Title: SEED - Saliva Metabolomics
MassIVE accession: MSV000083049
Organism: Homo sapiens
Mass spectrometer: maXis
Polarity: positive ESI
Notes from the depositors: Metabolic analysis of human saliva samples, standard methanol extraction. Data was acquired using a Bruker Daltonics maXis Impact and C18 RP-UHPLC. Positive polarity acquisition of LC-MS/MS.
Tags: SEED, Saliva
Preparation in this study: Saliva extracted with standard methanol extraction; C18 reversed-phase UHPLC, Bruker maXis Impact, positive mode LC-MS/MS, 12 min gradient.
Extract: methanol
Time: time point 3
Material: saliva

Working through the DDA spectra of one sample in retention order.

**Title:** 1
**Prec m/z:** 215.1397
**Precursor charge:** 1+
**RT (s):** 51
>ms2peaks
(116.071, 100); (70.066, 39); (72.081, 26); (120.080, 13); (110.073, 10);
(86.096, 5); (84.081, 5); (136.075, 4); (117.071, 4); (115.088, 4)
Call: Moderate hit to Valylproline, CC(C)C(N)C(=O)N1CCCC1C(=O)O; C10H18N2O3 as [M+H]+. The formula is firmer than the structure. (Carboxylic acids and derivatives).
Peaks:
  70.066 C4H8N+
  72.081 C4H10N+
  84.081 C5H10N+
  116.071 C5H10NO2+ loss of C5H9NO
  117.071 C9H9+ loss of CH10N2O3

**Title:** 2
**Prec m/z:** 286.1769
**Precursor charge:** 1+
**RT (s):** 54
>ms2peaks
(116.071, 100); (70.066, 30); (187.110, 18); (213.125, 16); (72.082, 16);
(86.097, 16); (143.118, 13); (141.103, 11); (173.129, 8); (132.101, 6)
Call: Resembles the [M+H]+ spectrum of Leucylproline (CC(C)CC(N)C(=O)N1CCCC1C(=O)O, m/z 229.1547); the precursor differs by +C2H3NO. Likely C13H23N3O4, observed as [M+H]+. The formula is firmer than the structure.
Peaks:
  70.066 C4H8N+
  72.082 C4H10N+
  86.097 C5H12N+
  116.071 C5H10NO2+
  141.103 C7H13N2O+
  143.118 C7H15N2O+
  173.129 C8H17N2O2+

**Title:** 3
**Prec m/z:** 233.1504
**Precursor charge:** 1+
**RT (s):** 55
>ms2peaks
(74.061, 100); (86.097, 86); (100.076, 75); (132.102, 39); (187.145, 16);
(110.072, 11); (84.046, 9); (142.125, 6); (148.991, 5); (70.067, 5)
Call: Composition C10H21N2O4+; not identified further. Class: Carboxylic acids and derivatives.
Peaks:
  74.061 C3H8NO+
  86.097 C5H12N+
  100.076 C5H10NO+
  132.102 C6H14NO2+
  187.145 C9H19N2O2+ loss of CH2O2

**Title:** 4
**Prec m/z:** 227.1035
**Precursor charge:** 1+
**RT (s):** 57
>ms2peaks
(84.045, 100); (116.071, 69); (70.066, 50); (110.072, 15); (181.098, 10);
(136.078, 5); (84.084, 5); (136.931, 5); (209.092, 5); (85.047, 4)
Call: [M+H]+ of PyroGlu-Pro (C10H14N2O4); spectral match. O=C1CCC(C(=O)N2CCCC2C(=O)O)N1.
Peaks:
  70.066 C4H8N+ pyrrolinium (proline/pyrrolidine immonium)
  84.045 C4H6NO+ from *C1CCC(=O)N1
  116.071 C5H10NO2+
  181.098 C9H13N2O2+ loss of CH2O2
  209.092 C10H13N2O3+ loss of H2O

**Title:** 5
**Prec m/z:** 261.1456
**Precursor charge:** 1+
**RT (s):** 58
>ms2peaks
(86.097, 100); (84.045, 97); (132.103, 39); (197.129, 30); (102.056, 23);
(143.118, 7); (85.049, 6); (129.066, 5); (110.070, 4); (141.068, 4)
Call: Likely formula C11H20N2O5 ([M+H]+, ion C11H21N2O5+).
Candidates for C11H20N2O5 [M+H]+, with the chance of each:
  Glu-Leu, CC(C)CC(NC(=O)C(N)CCC(=O)O)C(=O)O: 50%
  glutamylisoleucine, CCC(C)C(NC(=O)C(N)CCC(=O)O)C(=O)O: 4%
  none of these: 46%
Peaks:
  84.045 C4H6NO+
  86.097 C5H12N+
  102.056 C4H8NO2+
  129.066 C5H9N2O2+
  132.103 C6H14NO2+
  143.118 C7H15N2O+
  197.129 C10H17N2O2+ loss of CH2O2 + H2O

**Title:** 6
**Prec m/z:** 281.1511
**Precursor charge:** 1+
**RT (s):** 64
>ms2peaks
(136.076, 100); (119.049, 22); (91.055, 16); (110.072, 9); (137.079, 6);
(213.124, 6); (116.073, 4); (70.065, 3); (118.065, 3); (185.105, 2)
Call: Formula C14H20N2O4, ion [M+H]+. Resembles Tyrosyl-Valine (CC(C)C(NC(=O)C(N)Cc1ccc(O)cc1)C(=O)O) but not peak for peak; possibly an isomer. (Organic acids and derivatives / Carboxylic acids and derivatives).
Peaks:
  91.055 C7H7+
  118.065 C8H8N+
  119.049 C8H7O+
  136.076 C8H10NO+

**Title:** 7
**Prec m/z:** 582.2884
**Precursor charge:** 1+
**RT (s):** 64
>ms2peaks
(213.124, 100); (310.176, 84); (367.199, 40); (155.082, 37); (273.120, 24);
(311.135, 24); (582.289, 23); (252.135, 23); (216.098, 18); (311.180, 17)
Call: Likely formula C25H39N7O9 ([M+H]+, ion C25H40N7O9+).
Candidates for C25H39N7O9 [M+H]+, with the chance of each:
  NC(=O)CCC(NC(=O)C(N)CO)C(=O)NCC(=O)N1CCCC1C(=O)N1CCCC1C(=O)N1CCCC1C(=O)O (in silico): 22%
  none of these: 78%
Peaks:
  155.082 C7H11N2O2+
  213.124 C10H17N2O3+
  216.098 C8H14N3O4+
  252.135 C12H18N3O3+
  582.289 C25H40N7O9+ (precursor)

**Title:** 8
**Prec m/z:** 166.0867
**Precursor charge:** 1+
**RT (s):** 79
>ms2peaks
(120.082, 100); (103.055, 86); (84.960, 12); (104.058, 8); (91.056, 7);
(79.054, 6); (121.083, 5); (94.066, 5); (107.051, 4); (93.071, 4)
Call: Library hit: Phenylalanine; C9H11NO2; [M+H]+; NC(Cc1ccccc1)C(=O)O.
Peaks:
  79.054 C6H7+ from *c1ccccc1
  93.071 C7H9+ from *Cc1ccccc1
  103.055 C8H7+ loss of CH5NO2
  120.082 C8H10N+ phenylalanine immonium

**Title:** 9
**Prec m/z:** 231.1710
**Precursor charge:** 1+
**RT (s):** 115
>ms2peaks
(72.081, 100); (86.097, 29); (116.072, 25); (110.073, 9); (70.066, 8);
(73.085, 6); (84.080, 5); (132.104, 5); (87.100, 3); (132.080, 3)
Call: Likely formula C11H22N2O3 ([M+H]+, ion C11H23N2O3+). Class: Carboxylic acids and derivatives.
Peaks:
  70.066 C4H8N+
  72.081 C4H10N+
  84.080 C5H10N+
  86.097 C5H12N+
  116.072 C5H10NO2+

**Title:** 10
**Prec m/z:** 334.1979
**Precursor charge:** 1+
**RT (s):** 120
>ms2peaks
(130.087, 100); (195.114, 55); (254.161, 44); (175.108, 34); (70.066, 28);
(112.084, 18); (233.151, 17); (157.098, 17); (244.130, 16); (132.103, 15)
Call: Likely formula C14H27N3O6 ([M+H]+, ion C14H28N3O6+).
Peaks:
  70.066 C4H8N+
  130.087 C6H12NO2+
  132.103 C6H14NO2+
  157.098 C7H13N2O2+
  175.108 C7H15N2O3+
  233.151 C10H21N2O4+
  244.130 C10H18N3O4+ loss of C4H10O2
  254.161 C10H24NO6+ loss of C4H4N2

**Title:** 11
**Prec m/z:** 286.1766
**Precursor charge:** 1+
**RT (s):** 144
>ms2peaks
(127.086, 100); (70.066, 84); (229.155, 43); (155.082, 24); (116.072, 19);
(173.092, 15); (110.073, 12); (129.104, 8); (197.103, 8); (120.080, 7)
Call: Likely formula C13H23N3O4 ([M+H]+, ion C13H24N3O4+). Class: Polypeptides.
Peaks:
  70.066 C4H8N+
  127.086 C6H11N2O+
  155.082 C7H11N2O2+
  229.155 C11H21N2O3+ loss of C2H3NO

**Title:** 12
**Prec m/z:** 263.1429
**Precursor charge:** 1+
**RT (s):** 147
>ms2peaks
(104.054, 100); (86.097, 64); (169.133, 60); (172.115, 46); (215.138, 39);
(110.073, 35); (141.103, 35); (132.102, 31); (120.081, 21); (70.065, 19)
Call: Likely formula C11H22N2O3S ([M+H]+, ion C11H23N2O3S+). Class: Carboxylic acids and derivatives.
Candidates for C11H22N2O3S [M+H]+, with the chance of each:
  methionylisoleucine, CCC(C)C(NC(=O)C(N)CCSC)C(=O)O: 45%
  none of these: 55%
Peaks:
  70.065 C4H8N+
  86.097 C5H12N+
  104.054 C4H10NS+
  120.081 C8H10N+
  132.102 C6H14NO2+
  141.103 C7H13N2O+
  169.133 C9H17N2O+ loss of C2H6O2S
  172.115 C9H18NS+ loss of C2H5NO3
